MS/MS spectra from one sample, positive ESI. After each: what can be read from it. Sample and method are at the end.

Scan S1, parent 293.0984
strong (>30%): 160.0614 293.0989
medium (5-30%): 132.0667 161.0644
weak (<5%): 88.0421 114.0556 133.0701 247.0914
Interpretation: Assigned ions: 247.0914 C9H15N2O6+, 160.0614 C6H10NO4+, 132.0667 C5H10NO3+, 114.0556 C5H8NO2+. EDTA, C10H16N2O8, [M+H]+, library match (level 2). SMILES O=C(O)CN(CCN(CC(=O)O)CC(=O)O)CC(=O)O. Compound class: Organic acids and derivatives > Carboxylic acids and derivatives. Retention 18 s.

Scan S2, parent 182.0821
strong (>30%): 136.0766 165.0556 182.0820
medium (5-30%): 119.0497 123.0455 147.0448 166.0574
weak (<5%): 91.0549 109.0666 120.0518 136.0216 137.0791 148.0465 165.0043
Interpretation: The precursor loses H3N (ammonia) to 165.0556, CH2O2 (formic acid (or H2O + CO)) to 136.0766. Diagnostic: 136.0766 tyrosine immonium, 91.0549 benzyl/tropylium. Level 2: Tyrosine | C9H11NO3 | [M+H]+ | NC(Cc1ccc(O)cc1)C(=O)O Isomers are not excluded. (Carboxylic acids and derivatives). Retention 22 s.

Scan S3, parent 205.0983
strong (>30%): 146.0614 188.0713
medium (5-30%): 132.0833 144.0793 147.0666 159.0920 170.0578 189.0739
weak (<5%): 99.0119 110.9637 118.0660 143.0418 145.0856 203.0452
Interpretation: Fragments: 188.0713 C11H10NO2+, 159.0920 C10H11N2+, 146.0614 C9H8NO+. Neutral formula C11H12N2O2 ([M+H]+); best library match Tryptophan, SMILES NC(Cc1c[nH]c2ccccc12)C(=O)O. Ambiguous: O=C(O)CNCc1c[nH]c2ccccc12 fits too. Belongs to Organoheterocyclic compounds / Indoles and derivatives. Retention 78 s.

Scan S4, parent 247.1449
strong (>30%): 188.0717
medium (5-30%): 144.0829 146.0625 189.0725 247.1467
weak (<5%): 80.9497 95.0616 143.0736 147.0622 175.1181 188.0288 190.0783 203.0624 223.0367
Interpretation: Fragment formulas: 188.0717 C11H10NO2+, 146.0625 C9H8NO+, 144.0829 C10H10N+. The ion is C14H19N2O2+. Class: Carboxylic acids and derivatives. Retention 121 s.

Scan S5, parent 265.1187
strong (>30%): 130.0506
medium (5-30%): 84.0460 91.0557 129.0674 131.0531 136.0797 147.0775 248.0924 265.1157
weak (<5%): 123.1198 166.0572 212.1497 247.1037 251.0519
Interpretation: The precursor loses H3N (ammonia) to 248.0924. Marker ions: 91.0557 benzyl/tropylium. Phenylacetylglutamine, C13H16N2O4, [M+H]+, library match (level 2). SMILES NC(=O)CCC(NC(=O)Cc1ccccc1)C(=O)O. (Organic acids and derivatives / Carboxylic acids and derivatives). Retention 134 s.

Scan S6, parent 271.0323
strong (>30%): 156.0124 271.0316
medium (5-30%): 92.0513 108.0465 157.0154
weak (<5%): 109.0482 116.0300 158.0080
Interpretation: Fragments: 156.0124 C6H6NO2S+, 108.0465 C6H6NO+, 92.0513 C6H6N+. [M+H]+, C9H10N4O2S2, Cc1nnc(NS(=O)(=O)c2ccc(N)cc2)s1, sulfamethizole [level 2]. Belongs to Benzene and substituted derivatives. Retention 149 s.

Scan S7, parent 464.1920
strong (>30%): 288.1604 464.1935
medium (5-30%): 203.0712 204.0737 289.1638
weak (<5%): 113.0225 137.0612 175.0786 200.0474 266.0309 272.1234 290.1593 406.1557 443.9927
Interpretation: Assigned ions: 288.1604 C17H22NO3+, 203.0712 C12H11O3+, 137.0612 C8H9O2+. Ion C23H30NO9+, likely [M+H]+ of C23H29NO9; structure open. Class: Organooxygen compounds. Retention 182 s.
Possible structures for C23H29NO9 [M+H]+ (probability): COc1cc(C=CC=CC(=O)N2CCCCC2)ccc1OC1OC(C(=O)O)C(O)C(O)C1O (in silico) (0.21); COc1ccc(C=CC=CC(=O)N2CCCCC2)cc1OC1OC(C(=O)O)C(O)C(O)C1O (in silico) (0.03); none of these (0.76)

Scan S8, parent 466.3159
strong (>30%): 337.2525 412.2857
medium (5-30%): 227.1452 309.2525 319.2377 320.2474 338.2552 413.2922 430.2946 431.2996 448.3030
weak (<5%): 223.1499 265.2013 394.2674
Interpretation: Fragment formulas: 412.2857 C26H38NO3+, 337.2525 C24H33O+. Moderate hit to glycocholic acid, CC(CCC(=O)NCC(=O)O)C1CCC2C3C(O)CC4CC(O)CCC4(C)C3CC(O)C12C; C26H43NO6 as [M+H]+. The formula is firmer than the structure. Compound class: Lipids and lipid-like molecules / Steroids and steroid derivatives. Retention 205 s.

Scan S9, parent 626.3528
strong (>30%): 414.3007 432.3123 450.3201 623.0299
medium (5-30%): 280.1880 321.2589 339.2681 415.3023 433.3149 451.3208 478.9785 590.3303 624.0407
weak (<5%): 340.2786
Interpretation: Assigned ions: 590.3303 C32H48NO9+, 451.3208 C30H43O3+, 432.3123 C26H42NO4+, 414.3007 C26H40NO3+, 339.2681 C24H35O+, 321.2589 C24H33+. Ion C32H52NO11+, likely [M+H]+ of C32H51NO11; structure open. Class: Steroids and steroid derivatives. Retention 205 s.
Possible structures for C32H51NO11 [M+H]+ (probability): Glycochenodeoxycholic acid 3-glucuronide, CC(CCC(=O)NCC(=O)O)C1CCC2C3C(O)CC4CC(OC5OC(C(=O)O)C(O)C(O)C5O)CCC4(C)C3CCC12C (0.23); CC(CCC(=O)NCC(=O)O)C1CCC2C3CCC4CC(OC5OC(C(=O)O)C(O)C(O)C5O)CCC4(C)C3CC(O)C12C (in silico) (0.08); none of these (0.69)

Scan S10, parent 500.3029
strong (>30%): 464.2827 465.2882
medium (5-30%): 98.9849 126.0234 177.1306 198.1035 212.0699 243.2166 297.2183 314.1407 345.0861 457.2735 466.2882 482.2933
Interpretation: Main product ions: 482.2933 C26H44NO5S+, 464.2827 C26H42NO4S+, 126.0234 C2H8NO3S+. The ion is C26H46NO6S+. Class: Steroids and steroid derivatives. Retention 212 s.
Possible structures for C26H45NO6S [M+H]+ (probability): Taurodeoxycholic acid, CC(CCC(=O)NCCS(=O)(=O)O)C1CCC2C3CCC4CC(O)CCC4(C)C3CC(O)C12C (0.26); Taurochenodeoxycholic acid, CC(CCC(=O)NCCS(=O)(=O)O)C1CCC2C3C(O)CC4CC(O)CCC4(C)C3CCC12C (0.08); none of these (0.66)

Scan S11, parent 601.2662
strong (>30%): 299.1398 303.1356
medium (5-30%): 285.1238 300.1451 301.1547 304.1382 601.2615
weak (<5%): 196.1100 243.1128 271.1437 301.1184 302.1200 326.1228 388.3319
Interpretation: Fragments: 303.1356 C16H19N2O4+, 196.1100 C9H14N3O2+. Ion C33H37N4O7+, likely [M+H]+ of C33H36N4O7; structure open. Class: Tetrapyrroles and derivatives. Retention 216 s.

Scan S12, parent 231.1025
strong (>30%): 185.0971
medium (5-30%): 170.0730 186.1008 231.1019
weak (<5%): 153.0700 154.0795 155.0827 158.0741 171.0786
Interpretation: Ion C14H15O3+, likely [M+H]+ of C14H14O3; structure open. Class: Naphthalenes. Retention 219 s.

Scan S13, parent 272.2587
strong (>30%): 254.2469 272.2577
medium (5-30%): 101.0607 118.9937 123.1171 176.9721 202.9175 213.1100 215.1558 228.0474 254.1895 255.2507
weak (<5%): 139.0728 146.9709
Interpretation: Main product ions: 254.2469 C16H32NO+, 123.1171 C9H15+, 101.0607 C5H9O2+. The ion is C16H34NO2+. Retention 226 s.

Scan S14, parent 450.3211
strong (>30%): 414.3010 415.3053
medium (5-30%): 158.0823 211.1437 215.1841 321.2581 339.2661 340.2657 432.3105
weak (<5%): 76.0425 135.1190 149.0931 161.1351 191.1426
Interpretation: Assigned ions: 432.3105 C26H42NO4+, 414.3010 C26H40NO3+, 321.2581 C24H33+. [M+H]+ of C26H43NO5: Glycoursodeoxycholic acid, CC(CCC(=O)NCC(=O)O)C1CCC2C3C(O)CC4CC(O)CCC4(C)C3CCC12C, or an isomer much like it. Class: Steroids and steroid derivatives. Retention 226 s.

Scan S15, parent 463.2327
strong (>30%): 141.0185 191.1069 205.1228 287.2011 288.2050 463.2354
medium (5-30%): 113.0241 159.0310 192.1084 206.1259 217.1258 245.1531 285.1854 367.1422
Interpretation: Assigned ions: 367.1422 C18H23O8+, 287.2011 C19H27O2+, 205.1228 C13H17O2+, 191.1069 C12H15O2+, 159.0310 C6H7O5+, 141.0185 C6H5O4+. The ion is C25H35O8+. Retention 227 s.

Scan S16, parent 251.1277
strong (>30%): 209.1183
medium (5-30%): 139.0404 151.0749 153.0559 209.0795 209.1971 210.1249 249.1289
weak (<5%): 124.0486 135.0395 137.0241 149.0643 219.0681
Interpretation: Assigned ions: 209.1183 C12H17O3+, 153.0559 C8H9O3+. The ion is C14H19O4+. Retention 230 s.
Possible structures (probability): CCCCCc1oc(CCC(=O)O)c(C(=O)O)c1C as [M+H-H2O]+ (0.12); (7-methoxy-2,2-dimethyl-3,4-dihydrochromen-6-yl) acetate, COc1cc2c(cc1OC(C)=O)CCC(C)(C)O2 as [M+H]+ (0.10); none of these (0.78)

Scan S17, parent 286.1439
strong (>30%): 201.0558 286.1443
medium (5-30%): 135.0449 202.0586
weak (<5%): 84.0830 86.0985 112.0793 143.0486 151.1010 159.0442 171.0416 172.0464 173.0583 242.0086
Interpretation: Losses: C5H11N (piperidine) to 201.0558. Neutral formula C17H19NO3 ([M+H]+); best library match Piperine, SMILES O=C(C=CC=Cc1ccc2c(c1)OCO2)N1CCCCC1. Class: Alkaloids and derivatives. Retention 235 s.

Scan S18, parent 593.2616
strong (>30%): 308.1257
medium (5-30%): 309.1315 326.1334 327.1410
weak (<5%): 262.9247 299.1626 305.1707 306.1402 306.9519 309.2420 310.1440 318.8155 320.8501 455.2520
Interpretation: The ion is C34H38N2NaO6+. Retention 235 s.

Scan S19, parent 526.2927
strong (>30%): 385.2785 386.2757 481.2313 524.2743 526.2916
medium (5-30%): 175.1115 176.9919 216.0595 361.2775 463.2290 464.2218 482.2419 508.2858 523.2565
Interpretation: Peaks explained: 508.2858 C27H43NO6P+, 464.2218 C24H35NO6P+, 385.2785 C25H37O3+, 361.2775 C23H37O3+. [M+H]+ of LPE 22:6, C27H44NO7P (rule-based lipid annotation). Retention 254 s.

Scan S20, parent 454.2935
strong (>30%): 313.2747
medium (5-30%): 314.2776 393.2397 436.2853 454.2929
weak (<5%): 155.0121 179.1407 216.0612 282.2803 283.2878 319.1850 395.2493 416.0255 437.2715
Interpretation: Main product ions: 436.2853 C21H43NO6P+, 313.2747 C19H37O3+. Level 3: LPE 16:0 | C21H44NO7P | [M+H]+. Retention 259 s.

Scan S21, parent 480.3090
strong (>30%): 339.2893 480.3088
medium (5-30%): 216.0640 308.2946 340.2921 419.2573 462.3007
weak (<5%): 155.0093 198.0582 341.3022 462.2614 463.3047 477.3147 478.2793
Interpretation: Peaks explained: 462.3007 C23H45NO6P+, 419.2573 C21H40O6P+, 339.2893 C21H39O3+, 308.2946 C20H38NO+, 216.0640 C5H15NO6P+. lysophosphatidylethanolamine; LPE 18:1; C23H46NO7P; [M+H]+. Double-bond position and branching are not determined. Retention 266 s.

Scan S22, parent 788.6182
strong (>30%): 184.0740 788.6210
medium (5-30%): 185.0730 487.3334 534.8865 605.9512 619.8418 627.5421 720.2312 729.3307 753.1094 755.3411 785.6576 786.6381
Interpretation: Main product ions: 627.5421 C41H71O4+, 184.0740 C5H15NO4P+. phosphatidylcholine; PC 36:1; C44H86NO8P; [M+H]+. Retention 299 s.

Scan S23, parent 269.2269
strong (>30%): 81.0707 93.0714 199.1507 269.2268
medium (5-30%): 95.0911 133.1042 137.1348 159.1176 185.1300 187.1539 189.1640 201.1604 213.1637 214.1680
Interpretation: Assigned ions: 213.1637 C16H21+, 199.1507 C15H19+, 189.1640 C14H21+, 159.1176 C12H15+, 93.0714 C7H9+, 81.0707 C6H9+. The ion is C20H29+. Retention 313 s.

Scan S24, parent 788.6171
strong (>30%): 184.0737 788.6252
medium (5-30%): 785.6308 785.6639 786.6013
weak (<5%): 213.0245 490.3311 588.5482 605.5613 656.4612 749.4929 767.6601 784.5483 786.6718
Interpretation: Assigned ions: 605.5613 C36H78O4P+, 184.0737 C5H15NO4P+. Level 3: PC 36:1 | C44H86NO8P | [M+H]+. Retention 320 s.

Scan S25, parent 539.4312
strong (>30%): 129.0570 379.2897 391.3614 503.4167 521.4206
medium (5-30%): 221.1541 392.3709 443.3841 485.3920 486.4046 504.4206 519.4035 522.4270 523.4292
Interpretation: Fragments: 521.4206 C32H57O5+, 503.4167 C32H55O4+, 391.3614 C26H47O2+, 379.2897 C23H39O4+. Ion formula probably C32H59O6+. Retention 320 s.

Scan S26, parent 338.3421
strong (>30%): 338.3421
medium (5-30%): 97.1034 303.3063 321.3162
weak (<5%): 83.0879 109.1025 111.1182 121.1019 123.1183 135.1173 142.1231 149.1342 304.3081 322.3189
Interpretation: Fragment formulas: 321.3162 C22H41O+, 303.3063 C22H39+, 142.1231 C8H16NO+, 135.1173 C10H15+, 121.1019 C9H13+, 97.1034 C7H13+. FA 22:1 amide, C22H43NO, [M+H]+ (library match). Class: fatty acid amide. Retention 356 s.

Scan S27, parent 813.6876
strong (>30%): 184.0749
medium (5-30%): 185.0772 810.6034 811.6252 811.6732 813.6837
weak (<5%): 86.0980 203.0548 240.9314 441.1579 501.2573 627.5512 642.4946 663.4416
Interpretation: Lipid: SM 42:2;O2 (C47H93N2O6P, [M+H]+). Retention 362 s.

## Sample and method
Organism or sample type: Homo sapiens
MS platform: maXis
Title: DrugMetabolism
